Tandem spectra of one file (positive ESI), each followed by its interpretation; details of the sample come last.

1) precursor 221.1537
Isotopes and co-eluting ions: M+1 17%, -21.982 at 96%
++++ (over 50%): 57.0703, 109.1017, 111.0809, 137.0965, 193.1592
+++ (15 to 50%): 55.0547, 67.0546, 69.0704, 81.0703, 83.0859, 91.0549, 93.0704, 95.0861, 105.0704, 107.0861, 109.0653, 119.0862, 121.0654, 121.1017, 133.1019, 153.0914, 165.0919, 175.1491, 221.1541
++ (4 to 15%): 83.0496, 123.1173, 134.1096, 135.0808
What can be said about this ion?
Composition C14H21O2+; not identified further. Estimated probability 1.00. Eluted at 311 s. CE 35.
Assigned peaks: 221.1541 C14H21O2+ (precursor); 193.1592 C13H21O+ (CO lost); 175.1491 C13H19+ (CH2O2 lost); 165.0919 C10H13O2+ (C4H8 lost); 153.0914 C9H13O2+ (C5H8 lost); 137.0965 C9H13O+ (C5H8O lost); 135.0808 C9H11O+ (C5H10O lost); 134.1096 C10H14+•; 133.1019 C10H13+ (C4H8O2 lost); 123.1173 C9H15+ (C5H6O2 lost); 121.1017 C9H13+; 121.0654 C8H9O+; 119.0862 C9H11+; 111.0809 C7H11O+; 109.1017 C8H13+; 109.0653 C7H9O+; 107.0861 C8H11+; 105.0704 C8H9+; 95.0861 C7H11+; 93.0704 C7H9+; 91.0549 C7H7+; 83.0859 C6H11+; 83.0496 C5H7O+; 81.0703 C6H9+; 69.0704 C5H9+; 67.0546 C5H7+; 57.0703 C4H9+; 55.0547 C4H7+

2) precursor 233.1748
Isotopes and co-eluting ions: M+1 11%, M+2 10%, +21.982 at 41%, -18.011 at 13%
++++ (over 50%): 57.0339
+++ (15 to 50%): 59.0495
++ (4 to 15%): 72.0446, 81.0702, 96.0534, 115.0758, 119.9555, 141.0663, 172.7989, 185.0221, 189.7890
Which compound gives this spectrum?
Composition C12H25O4+; not identified further. Estimated probability 0.98. Eluted at 312 s. CE 35.
Candidates, with the chance of each: 0.05 C=CCOCC(C)OCC(C)OCC(C)O as [M+H]+; 0.05 Tetrapropylene glycol, CC(O)COC(C)COC(C)COC(C)CO as [M+H-H2O]+; 0.90 other
Assigned peaks: 115.0758 C6H11O2+; 81.0702 C6H9+; 59.0495 C3H7O+; 57.0339 C3H5O+

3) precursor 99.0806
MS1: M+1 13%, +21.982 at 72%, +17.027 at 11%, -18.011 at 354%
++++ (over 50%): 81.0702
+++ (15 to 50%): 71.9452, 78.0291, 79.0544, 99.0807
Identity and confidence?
Composition C6H11O+; not identified further. Estimated probability 1.00. Eluted at 312 s. CE 35.
Candidates for C6H10O [M+H]+, with the chance of each: 0.14 Cyclohexanone, O=C1CCCCC1; 0.06 spiro[2.3]hexan-6-ol, OC1CCC12CC2; 0.04 1-methyl-2-methylidenecyclobutan-1-ol, C=C1CCC1(C)O; 0.76 other
Assigned peaks: 99.0807 C6H11O+ (precursor); 81.0702 C6H9+ (H2O lost)

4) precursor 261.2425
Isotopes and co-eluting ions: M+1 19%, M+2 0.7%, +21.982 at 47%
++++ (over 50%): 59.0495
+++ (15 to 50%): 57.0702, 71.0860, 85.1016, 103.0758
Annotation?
Likely formula C15H32O3 ([M+H]+, ion C15H33O3+). Estimated probability 0.97. Eluted at 313 s. CE 35.
Candidates for C15H32O3 [M+H]+, with the chance of each: 0.45 1-[2-(2-methoxyethoxy)ethoxy]decane, CCCCCCCCCCOCCOCCOC; 0.55 other
Assigned peaks: 103.0758 C5H11O2+; 85.1016 C6H13+; 71.0860 C5H11+; 59.0495 C3H7O+; 57.0702 C4H9+

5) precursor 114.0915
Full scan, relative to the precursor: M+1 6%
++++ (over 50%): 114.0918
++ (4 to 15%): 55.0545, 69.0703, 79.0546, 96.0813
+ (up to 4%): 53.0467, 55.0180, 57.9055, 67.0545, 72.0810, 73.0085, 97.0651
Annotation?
Composition C6H12NO+; not identified further. Estimated probability 1.00. Eluted at 315 s. CE 35.
Assigned peaks: 114.0918 C6H12NO+ (precursor); 97.0651 C6H9O+ (NH3 lost); 96.0813 C6H10N+ (H2O lost); 79.0546 C6H7+ (H2O + NH3 lost); 72.0810 C4H10N+ (C2H2O lost); 69.0703 C5H9+ (CH3NO lost); 67.0545 C5H7+ (CH5NO lost); 55.0545 C4H7+ (C2H5NO lost); 55.0180 C3H3O+ (C3H9N lost)

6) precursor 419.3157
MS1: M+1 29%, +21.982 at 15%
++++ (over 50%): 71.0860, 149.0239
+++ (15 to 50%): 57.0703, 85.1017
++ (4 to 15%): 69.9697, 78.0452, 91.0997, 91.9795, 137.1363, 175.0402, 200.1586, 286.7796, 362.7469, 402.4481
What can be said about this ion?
Best formula C26H42O4 as [M+H]+; not identified further. Eluted at 315 s. CE 35.
Assigned peaks: 175.0402 C10H7O3+; 149.0239 C8H5O3+; 85.1017 C6H13+; 71.0860 C5H11+; 57.0703 C4H9+

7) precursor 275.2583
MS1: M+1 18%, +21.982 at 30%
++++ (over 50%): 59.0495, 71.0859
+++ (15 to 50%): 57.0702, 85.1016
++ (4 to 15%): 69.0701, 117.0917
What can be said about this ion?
Likely formula C16H34O3 ([M+H]+, ion C16H35O3+). Estimated probability 0.99. Eluted at 316 s. CE 35.
Candidates for C16H34O3 [M+H]+, with the chance of each: 0.11 1-(1-decoxypropan-2-yloxy)propan-2-ol, CCCCCCCCCCOCC(C)OCC(C)O; 0.08 CC(C)CCCC(C)CCOCC(C)OCC(C)O (in silico); 0.81 other
Assigned peaks: 117.0917 C6H13O2+; 85.1016 C6H13+; 71.0859 C5H11+; 69.0701 C5H9+; 59.0495 C3H7O+; 57.0702 C4H9+

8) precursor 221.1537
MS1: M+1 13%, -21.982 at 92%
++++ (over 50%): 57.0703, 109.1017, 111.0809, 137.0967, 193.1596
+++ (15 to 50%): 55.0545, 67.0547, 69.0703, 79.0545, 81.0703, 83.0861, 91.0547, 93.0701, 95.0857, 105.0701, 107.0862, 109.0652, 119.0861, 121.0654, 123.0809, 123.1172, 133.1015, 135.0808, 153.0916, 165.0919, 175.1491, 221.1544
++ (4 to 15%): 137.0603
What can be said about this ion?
Composition C14H21O2+; not identified further. Estimated probability 1.00. Eluted at 316 s. CE 35.
Assigned peaks: 221.1544 C14H21O2+ (precursor); 193.1596 C13H21O+ (CO lost); 175.1491 C13H19+ (CH2O2 lost); 165.0919 C10H13O2+ (C4H8 lost); 153.0916 C9H13O2+ (C5H8 lost); 137.0967 C9H13O+ (C5H8O lost); 137.0603 C8H9O2+ (C6H12 lost); 135.0808 C9H11O+ (C5H10O lost); 133.1015 C10H13+ (C4H8O2 lost); 123.1172 C9H15+ (C5H6O2 lost); 123.0809 C8H11O+ (C6H10O lost); 121.0654 C8H9O+; 119.0861 C9H11+; 111.0809 C7H11O+; 109.1017 C8H13+; 109.0652 C7H9O+; 107.0862 C8H11+; 105.0701 C8H9+; 95.0857 C7H11+; 93.0701 C7H9+; 91.0547 C7H7+; 83.0861 C6H11+; 81.0703 C6H9+; 79.0545 C6H7+; 69.0703 C5H9+; 67.0547 C5H7+; 57.0703 C4H9+; 55.0545 C4H7+

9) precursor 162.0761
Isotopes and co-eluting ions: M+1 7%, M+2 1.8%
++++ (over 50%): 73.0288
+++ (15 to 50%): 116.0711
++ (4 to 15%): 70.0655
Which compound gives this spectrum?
Composition C6H12NO4+; not identified further. Estimated probability 0.99. Eluted at 317 s. CE 35.
Assigned peaks: 116.0711 C5H10NO2+ (CH2O2 lost); 73.0288 C3H5O2+ (C3H7NO2 lost); 70.0655 C4H8N+ (C2H4O4 lost)

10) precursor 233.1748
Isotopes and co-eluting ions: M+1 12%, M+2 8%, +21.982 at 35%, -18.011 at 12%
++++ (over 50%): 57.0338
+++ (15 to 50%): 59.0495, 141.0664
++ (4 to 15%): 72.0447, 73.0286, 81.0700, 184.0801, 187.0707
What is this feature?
Composition C12H25O4+; not identified further. Estimated probability 0.92. Eluted at 317 s. CE 35.
Assigned peaks: 81.0700 C6H9+; 73.0286 C3H5O2+; 59.0495 C3H7O+; 57.0338 C3H5O+

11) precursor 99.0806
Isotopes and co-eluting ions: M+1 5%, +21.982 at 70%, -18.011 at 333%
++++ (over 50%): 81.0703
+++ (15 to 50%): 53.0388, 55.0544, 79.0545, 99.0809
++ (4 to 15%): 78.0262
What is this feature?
Likely formula C6H10O ([M+H]+, ion C6H11O+). Estimated probability 0.77. Eluted at 318 s. CE 35.
Candidates for C6H10O [M+H]+, with the chance of each: 0.21 Cyclohexanone, O=C1CCCCC1; 0.08 3-methylcyclopentanone, CC1CCC(=O)C1; 0.07 4-hexen-3-one, CC=CC(=O)CC; 0.64 other
Assigned peaks: 99.0809 C6H11O+ (precursor); 81.0703 C6H9+ (H2O lost); 55.0544 C4H7+ (C2H4O lost); 53.0388 C4H5+ (C2H6O lost)

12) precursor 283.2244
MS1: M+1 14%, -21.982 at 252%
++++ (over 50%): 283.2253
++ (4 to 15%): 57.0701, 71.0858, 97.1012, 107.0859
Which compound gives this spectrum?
Likely formula C15H32O3 ([M+Na]+, ion C15H32NaO3+). This ion alone may not settle the call. Estimated probability 0.90. Eluted at 319 s. CE 35.
Assigned peaks: 283.2253 C15H32NaO3+ (precursor); 107.0859 C8H11+; 97.1012 C7H13+; 71.0858 C5H11+; 57.0701 C4H9+

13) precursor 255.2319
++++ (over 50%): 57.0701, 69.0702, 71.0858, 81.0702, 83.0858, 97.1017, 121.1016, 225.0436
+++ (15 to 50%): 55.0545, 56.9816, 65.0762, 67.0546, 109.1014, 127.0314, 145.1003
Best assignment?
Composition C16H31O2+; not identified further. Class: Fatty Acyls. Estimated probability 1.00. Eluted at 319 s. CE 35.
Assigned peaks: 121.1016 C9H13+; 109.1014 C8H13+; 97.1017 C7H13+; 83.0858 C6H11+; 81.0702 C6H9+; 71.0858 C5H11+; 69.0702 C5H9+; 67.0546 C5H7+; 57.0701 C4H9+; 55.0545 C4H7+

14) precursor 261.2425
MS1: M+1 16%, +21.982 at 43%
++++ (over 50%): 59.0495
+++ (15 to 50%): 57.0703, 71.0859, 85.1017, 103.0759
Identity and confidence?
Likely formula C15H32O3 ([M+H]+, ion C15H33O3+). Estimated probability 0.97. Eluted at 320 s. CE 35.
Candidates for C15H32O3 [M+H]+, with the chance of each: 0.45 1-[2-(2-methoxyethoxy)ethoxy]decane, CCCCCCCCCCOCCOCCOC; 0.55 other
Assigned peaks: 103.0759 C5H11O2+; 85.1017 C6H13+; 71.0859 C5H11+; 59.0495 C3H7O+; 57.0703 C4H9+

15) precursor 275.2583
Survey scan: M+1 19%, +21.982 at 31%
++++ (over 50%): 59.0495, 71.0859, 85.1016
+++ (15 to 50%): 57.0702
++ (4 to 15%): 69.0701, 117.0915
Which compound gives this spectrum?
Likely formula C16H34O3 ([M+H]+, ion C16H35O3+). Estimated probability 0.99. Eluted at 321 s. CE 35.
Candidates for C16H34O3 [M+H]+, with the chance of each: 0.11 1-(1-decoxypropan-2-yloxy)propan-2-ol, CCCCCCCCCCOCC(C)OCC(C)O; 0.08 CC(C)CCCC(C)CCOCC(C)OCC(C)O (in silico); 0.81 other
Assigned peaks: 117.0915 C6H13O2+; 85.1016 C6H13+; 71.0859 C5H11+; 69.0701 C5H9+; 59.0495 C3H7O+; 57.0702 C4H9+

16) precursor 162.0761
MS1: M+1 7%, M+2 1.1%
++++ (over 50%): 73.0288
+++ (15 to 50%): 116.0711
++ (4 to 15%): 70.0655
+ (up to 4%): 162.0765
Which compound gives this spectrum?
Composition C6H12NO4+; not identified further. Estimated probability 0.99. Eluted at 322 s. CE 35.
Assigned peaks: 162.0765 C6H12NO4+ (precursor); 116.0711 C5H10NO2+ (CH2O2 lost); 73.0288 C3H5O2+ (C3H7NO2 lost); 70.0655 C4H8N+ (C2H4O4 lost)

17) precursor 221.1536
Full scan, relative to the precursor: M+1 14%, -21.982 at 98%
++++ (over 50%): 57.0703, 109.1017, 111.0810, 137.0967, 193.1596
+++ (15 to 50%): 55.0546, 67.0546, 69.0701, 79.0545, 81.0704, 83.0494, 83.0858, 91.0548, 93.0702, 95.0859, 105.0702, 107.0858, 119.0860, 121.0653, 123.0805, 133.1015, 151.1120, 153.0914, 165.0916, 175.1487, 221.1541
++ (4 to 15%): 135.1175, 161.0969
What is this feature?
Composition C14H21O2+; not identified further. Estimated probability 1.00. Eluted at 322 s. CE 35.
Assigned peaks: 221.1541 C14H21O2+ (precursor); 193.1596 C13H21O+ (CO lost); 175.1487 C13H19+ (CH2O2 lost); 165.0916 C10H13O2+ (C4H8 lost); 161.0969 C11H13O+ (C3H8O lost); 153.0914 C9H13O2+ (C5H8 lost); 151.1120 C10H15O+ (C4H6O lost); 137.0967 C9H13O+ (C5H8O lost); 135.1175 C10H15+ (C4H6O2 lost); 133.1015 C10H13+ (C4H8O2 lost); 123.0805 C8H11O+ (C6H10O lost); 121.0653 C8H9O+; 119.0860 C9H11+; 111.0810 C7H11O+; 109.1017 C8H13+; 107.0858 C8H11+; 105.0702 C8H9+; 95.0859 C7H11+; 93.0702 C7H9+; 91.0548 C7H7+; 83.0858 C6H11+; 83.0494 C5H7O+; 81.0704 C6H9+; 79.0545 C6H7+; 69.0701 C5H9+; 67.0546 C5H7+; 57.0703 C4H9+; 55.0546 C4H7+

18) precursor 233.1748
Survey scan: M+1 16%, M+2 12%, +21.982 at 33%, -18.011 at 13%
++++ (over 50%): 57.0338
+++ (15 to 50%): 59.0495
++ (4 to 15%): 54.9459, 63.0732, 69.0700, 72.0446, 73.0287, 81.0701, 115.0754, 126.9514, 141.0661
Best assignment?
Composition C12H25O4+; not identified further. Estimated probability 0.98. Eluted at 322 s. CE 35.
Candidates, with the chance of each: 0.05 C=CCOCC(C)OCC(C)OCC(C)O as [M+H]+; 0.05 Tetrapropylene glycol, CC(O)COC(C)COC(C)COC(C)CO as [M+H-H2O]+; 0.90 other
Assigned peaks: 115.0754 C6H11O2+; 81.0701 C6H9+; 73.0287 C3H5O2+; 69.0700 C5H9+; 59.0495 C3H7O+; 57.0338 C3H5O+

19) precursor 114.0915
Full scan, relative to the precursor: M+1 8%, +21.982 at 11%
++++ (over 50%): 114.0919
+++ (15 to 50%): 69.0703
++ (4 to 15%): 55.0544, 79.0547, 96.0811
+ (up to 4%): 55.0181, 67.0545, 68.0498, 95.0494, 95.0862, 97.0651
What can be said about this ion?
Composition C6H12NO+; not identified further. Estimated probability 1.00. Eluted at 324 s. CE 35.
Assigned peaks: 114.0919 C6H12NO+ (precursor); 97.0651 C6H9O+ (NH3 lost); 96.0811 C6H10N+ (H2O lost); 79.0547 C6H7+ (H2O + NH3 lost); 69.0703 C5H9+ (CH3NO lost); 68.0498 C4H6N+ (C2H6O lost); 67.0545 C5H7+ (CH5NO lost); 55.0544 C4H7+ (C2H5NO lost); 55.0181 C3H3O+ (C3H9N lost)

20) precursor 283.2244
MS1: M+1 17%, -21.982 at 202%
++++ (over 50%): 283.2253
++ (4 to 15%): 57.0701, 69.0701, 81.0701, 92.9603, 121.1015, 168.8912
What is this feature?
Likely formula C15H32O3 ([M+Na]+, ion C15H32NaO3+). This ion alone may not settle the call. Estimated probability 0.90. Eluted at 324 s. CE 35.
Assigned peaks: 283.2253 C15H32NaO3+ (precursor); 121.1015 C9H13+; 81.0701 C6H9+; 69.0701 C5H9+; 57.0701 C4H9+

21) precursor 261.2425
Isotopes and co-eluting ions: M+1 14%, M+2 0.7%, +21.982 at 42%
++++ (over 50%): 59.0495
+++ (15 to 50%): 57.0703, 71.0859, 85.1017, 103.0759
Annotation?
Likely formula C15H32O3 ([M+H]+, ion C15H33O3+). Estimated probability 0.97. Eluted at 325 s. CE 35.
Candidates for C15H32O3 [M+H]+, with the chance of each: 0.45 1-[2-(2-methoxyethoxy)ethoxy]decane, CCCCCCCCCCOCCOCCOC; 0.55 other
Assigned peaks: 103.0759 C5H11O2+; 85.1017 C6H13+; 71.0859 C5H11+; 59.0495 C3H7O+; 57.0703 C4H9+

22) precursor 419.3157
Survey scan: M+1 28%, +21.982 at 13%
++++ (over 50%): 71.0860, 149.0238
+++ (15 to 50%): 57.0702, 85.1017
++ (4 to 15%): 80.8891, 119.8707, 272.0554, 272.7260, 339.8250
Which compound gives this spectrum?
Ion C26H43O4+; neutral C26H42O4, RDBE 6; structure open. Eluted at 326 s. CE 35.
Assigned peaks: 149.0238 C8H5O3+; 85.1017 C6H13+; 71.0860 C5H11+; 57.0702 C4H9+

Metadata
Source: Vibrio cholerae
Instrument: Thermo Fusion Orbitrap
Sample metadata: strain: N16961 background; method: rp pos; material: bacterial cells; sample source: Bacterial origin; factor: mutanat
Title: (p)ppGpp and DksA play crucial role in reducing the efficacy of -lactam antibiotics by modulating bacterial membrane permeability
